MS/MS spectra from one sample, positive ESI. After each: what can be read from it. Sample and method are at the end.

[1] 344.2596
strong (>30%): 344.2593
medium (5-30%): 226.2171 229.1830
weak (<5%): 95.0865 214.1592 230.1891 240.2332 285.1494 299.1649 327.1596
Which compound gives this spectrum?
Assigned ions: 240.2332 C15H30NO+, 226.2171 C14H28NO+, 214.1592 C15H20N+. Composition C22H34NO2+; not identified further. Confidence 0.92. RT 456 s.

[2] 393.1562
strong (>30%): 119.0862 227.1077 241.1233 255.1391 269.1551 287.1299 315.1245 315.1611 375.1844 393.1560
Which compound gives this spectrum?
Peaks explained: 315.1611 C19H23O4+, 287.1299 C17H19O4+, 269.1551 C18H21O2+, 241.1233 C16H17O2+, 227.1077 C15H15O2+, 119.0862 C9H11+. Composition C20H25O8+; not identified further. Confidence 0.91. RT 443 s.

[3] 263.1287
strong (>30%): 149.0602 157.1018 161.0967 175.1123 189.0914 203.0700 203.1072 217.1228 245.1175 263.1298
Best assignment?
Assigned ions: 217.1228 C14H17O2+, 203.1072 C13H15O2+, 175.1123 C12H15O+. Composition C15H19O4+; not identified further. Confidence 1.00. RT 451 s.

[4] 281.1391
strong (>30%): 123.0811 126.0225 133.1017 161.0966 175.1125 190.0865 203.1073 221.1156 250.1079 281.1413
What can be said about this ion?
Main product ions: 203.1073 C13H15O2+, 175.1125 C12H15O+. Composition C15H21O5+; not identified further. Confidence 1.00. RT 450 s.

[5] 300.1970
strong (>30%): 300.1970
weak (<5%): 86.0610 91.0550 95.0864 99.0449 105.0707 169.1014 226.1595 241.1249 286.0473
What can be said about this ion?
Assigned ions: 226.1595 C16H20N+, 95.0864 C7H11+. C19H26NO2+; most likely C19H25NO2 as [M+H]+. No structure assigned. Confidence 0.77. RT 360 s.

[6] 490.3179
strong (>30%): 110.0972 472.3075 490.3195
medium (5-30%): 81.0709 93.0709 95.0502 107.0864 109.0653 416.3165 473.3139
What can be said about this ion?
Composition C28H44NO6+; not identified further. Confidence 0.98. RT 417 s.

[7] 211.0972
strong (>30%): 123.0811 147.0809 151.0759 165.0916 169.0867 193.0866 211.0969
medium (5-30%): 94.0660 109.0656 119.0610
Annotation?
Main product ions: 193.0866 C11H13O3+, 169.0867 C9H13O3+, 165.0916 C10H13O2+, 151.0759 C9H11O2+, 147.0809 C10H11O+, 109.0656 C7H9O+. C11H15O4+; most likely C11H14O4 as [M+H]+. No structure assigned. Confidence 0.79. RT 402 s.

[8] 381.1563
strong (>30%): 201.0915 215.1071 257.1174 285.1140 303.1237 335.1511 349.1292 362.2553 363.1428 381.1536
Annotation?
Main product ions: 303.1237 C17H19O5+, 285.1140 C17H17O4+, 215.1071 C14H15O2+. Composition C19H25O8+; not identified further. Confidence 0.90. RT 382 s.

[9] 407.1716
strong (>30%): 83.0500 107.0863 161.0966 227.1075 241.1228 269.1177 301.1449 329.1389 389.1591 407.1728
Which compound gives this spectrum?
Fragments: 389.1591 C21H25O7+, 329.1389 C19H21O5+. C21H27O8+; most likely C21H26O8 as [M+H]+. No structure assigned. Confidence 0.91. RT 393 s.
Candidates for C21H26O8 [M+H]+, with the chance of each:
- Ailantinol A, COC(=O)C(C)C1CC(=O)OC2CC3C(C)=CC(=O)C(O)C3(C)C3C(=O)OCC213: 7%
- COC(=O)CC1C(C)C(=O)OC2CC3C(C)=CC(=O)C(O)C3(C)C3C(=O)OCC213: 3%
- C=C1C(O)C2(O)OCC34C(CC5C(C)=CC(=O)C(O)C5(C)C23)OC(=O)C(OC)C14: 3%
- something else: 87%

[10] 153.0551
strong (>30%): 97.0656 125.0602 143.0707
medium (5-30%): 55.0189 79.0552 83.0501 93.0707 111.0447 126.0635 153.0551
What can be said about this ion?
Peaks explained: 125.0602 C7H9O2+, 97.0656 C6H9O+. Composition C8H9O3+; not identified further. Confidence 1.00. RT 439 s.

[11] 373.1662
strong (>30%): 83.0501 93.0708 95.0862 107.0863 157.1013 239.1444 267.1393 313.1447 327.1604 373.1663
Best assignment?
Fragments: 327.1604 C20H23O4+, 313.1447 C19H21O4+, 107.0863 C8H11+, 95.0862 C7H11+. Composition C21H25O6+; not identified further. Confidence 1.00. RT 432 s.

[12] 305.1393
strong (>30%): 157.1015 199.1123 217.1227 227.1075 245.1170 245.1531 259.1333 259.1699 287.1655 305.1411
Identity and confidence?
Composition C17H21O5+; not identified further. Confidence 1.00. RT 451 s.

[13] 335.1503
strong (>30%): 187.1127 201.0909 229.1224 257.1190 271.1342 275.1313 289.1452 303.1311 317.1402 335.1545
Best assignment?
No annotation. RT 363 s.

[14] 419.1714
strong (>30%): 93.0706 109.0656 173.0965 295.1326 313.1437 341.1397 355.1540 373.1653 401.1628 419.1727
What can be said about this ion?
Fragment formulas: 401.1628 C22H25O7+, 355.1540 C21H23O5+, 173.0965 C12H13O+, 109.0656 C7H9O+. Composition C22H27O8+; not identified further. Confidence 0.93. RT 358 s.

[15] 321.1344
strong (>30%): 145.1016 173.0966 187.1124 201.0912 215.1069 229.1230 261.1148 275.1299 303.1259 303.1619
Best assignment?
No confident match or formula. RT 362 s.

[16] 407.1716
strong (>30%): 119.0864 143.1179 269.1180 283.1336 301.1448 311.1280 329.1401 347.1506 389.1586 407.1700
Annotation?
Assigned ions: 389.1586 C21H25O7+, 329.1401 C19H21O5+, 311.1280 C19H19O4+, 283.1336 C18H19O3+, 269.1180 C17H17O3+, 119.0864 C9H11+. C21H27O8+; most likely C21H26O8 as [M+H]+. No structure assigned. Confidence 0.91. RT 424 s.

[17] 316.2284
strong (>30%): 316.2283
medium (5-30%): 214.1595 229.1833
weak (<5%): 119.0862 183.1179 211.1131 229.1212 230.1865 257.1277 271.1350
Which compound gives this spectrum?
Composition C20H30NO2+; not identified further. Confidence 0.91. RT 384 s.

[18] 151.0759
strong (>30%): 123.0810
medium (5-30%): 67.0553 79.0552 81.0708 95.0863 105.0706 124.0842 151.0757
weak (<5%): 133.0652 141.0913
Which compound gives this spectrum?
Assigned ions: 105.0706 C8H9+, 95.0863 C7H11+, 79.0552 C6H7+, 67.0553 C5H7+. Composition C9H11O2+; not identified further. Confidence 1.00. RT 453 s.

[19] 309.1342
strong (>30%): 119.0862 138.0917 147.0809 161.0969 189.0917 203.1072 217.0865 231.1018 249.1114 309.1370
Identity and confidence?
Assigned ions: 203.1072 C13H15O2+, 189.0917 C12H13O2+. C16H21O6+; most likely C16H20O6 as [M+H]+. No structure assigned. Confidence 0.91. RT 426 s.

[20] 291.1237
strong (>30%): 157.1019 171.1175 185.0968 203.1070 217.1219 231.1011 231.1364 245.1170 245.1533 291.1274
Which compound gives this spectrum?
Not annotated. RT 389 s.

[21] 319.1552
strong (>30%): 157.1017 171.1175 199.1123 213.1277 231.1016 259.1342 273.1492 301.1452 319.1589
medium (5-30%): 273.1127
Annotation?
Unassigned. RT 368 s.

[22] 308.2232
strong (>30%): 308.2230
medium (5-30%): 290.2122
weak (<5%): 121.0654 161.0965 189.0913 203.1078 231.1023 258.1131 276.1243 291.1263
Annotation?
Main product ions: 290.2122 C18H28NO2+, 121.0654 C8H9O+. Composition C18H30NO3+; not identified further. Confidence 0.97. RT 388 s.

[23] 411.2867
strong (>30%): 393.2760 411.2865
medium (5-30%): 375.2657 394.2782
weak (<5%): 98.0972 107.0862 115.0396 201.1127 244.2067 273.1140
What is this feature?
Peaks explained: 393.2760 C22H37N2O4+, 375.2657 C22H35N2O3+, 115.0396 C5H7O3+. Best ion formula, uncertain: C22H39N2O5+. Confidence 0.75. RT 395 s.

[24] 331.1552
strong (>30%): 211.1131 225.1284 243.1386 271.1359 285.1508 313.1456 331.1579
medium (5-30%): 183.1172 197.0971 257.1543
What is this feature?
Fragments: 313.1456 C19H21O4+, 285.1508 C18H21O3+. Composition C19H23O5+; not identified further. Confidence 1.00. RT 409 s.

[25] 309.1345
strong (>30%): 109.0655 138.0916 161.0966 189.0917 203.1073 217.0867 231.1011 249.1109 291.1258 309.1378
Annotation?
No annotation. RT 415 s.

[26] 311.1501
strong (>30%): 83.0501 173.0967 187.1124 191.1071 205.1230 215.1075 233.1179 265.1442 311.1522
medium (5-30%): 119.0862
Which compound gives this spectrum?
Assigned ions: 265.1442 C15H21O4+, 233.1179 C14H17O3+. C16H23O6+; most likely C16H22O6 as [M+H]+. No structure assigned. Confidence 0.95. RT 408 s.

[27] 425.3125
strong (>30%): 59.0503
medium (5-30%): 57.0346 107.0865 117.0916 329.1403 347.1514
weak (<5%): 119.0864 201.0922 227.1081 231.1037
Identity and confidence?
Peaks explained: 119.0864 C9H11+, 117.0916 C6H13O2+, 107.0865 C8H11+, 59.0503 C3H7O+, 57.0346 C3H5O+. C21H44O8, seen as [M+H]+; assigned to PPG (7), CC(O)COC(C)COC(C)COC(C)COC(C)COC(C)COC(C)CO. Likely class: Organooxygen compounds. Confidence 0.91. RT 419 s.
Candidates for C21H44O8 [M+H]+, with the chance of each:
- PPG (7), CC(O)COC(C)COC(C)COC(C)COC(C)COC(C)COC(C)CO: 91%
- something else: 9%

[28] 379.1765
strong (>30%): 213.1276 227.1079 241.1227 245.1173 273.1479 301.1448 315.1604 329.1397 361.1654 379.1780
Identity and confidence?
Fragment formulas: 361.1654 C20H25O6+, 315.1604 C19H23O4+, 301.1448 C18H21O4+. C20H27O7+; most likely C20H26O7 as [M+H]+. No structure assigned. Confidence 0.91. RT 443 s.

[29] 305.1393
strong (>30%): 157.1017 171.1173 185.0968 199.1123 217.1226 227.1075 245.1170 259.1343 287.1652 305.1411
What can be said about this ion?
Peaks explained: 245.1170 C15H17O3+, 199.1123 C14H15O+, 157.1017 C12H13+. Composition C17H21O5+; not identified further. Confidence 1.00. RT 426 s.

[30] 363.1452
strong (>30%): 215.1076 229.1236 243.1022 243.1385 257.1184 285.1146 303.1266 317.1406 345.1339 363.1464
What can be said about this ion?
Main product ions: 257.1184 C16H17O3+, 229.1236 C15H17O2+. C19H23O7+; most likely C19H22O7 as [M+H]+. No structure assigned. Confidence 0.92. RT 391 s.
Candidates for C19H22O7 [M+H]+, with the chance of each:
- Nagilactone C, CC(C)c1oc(=O)cc2c1C(O)C1OC(=O)C3(C)C(O)C4OC4C2(C)C13: 6%
- CC1C(=O)OC2CC34C5OC(=O)C3(OC3OC(=O)C(C)C34C(C)C5C)C21: 4%
- something else: 90%

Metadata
Listed for the study as a whole: Synechococcus, environmental samples
Instrument: Q Exactive
This injection: method: Pos mode, MS2
Dataset: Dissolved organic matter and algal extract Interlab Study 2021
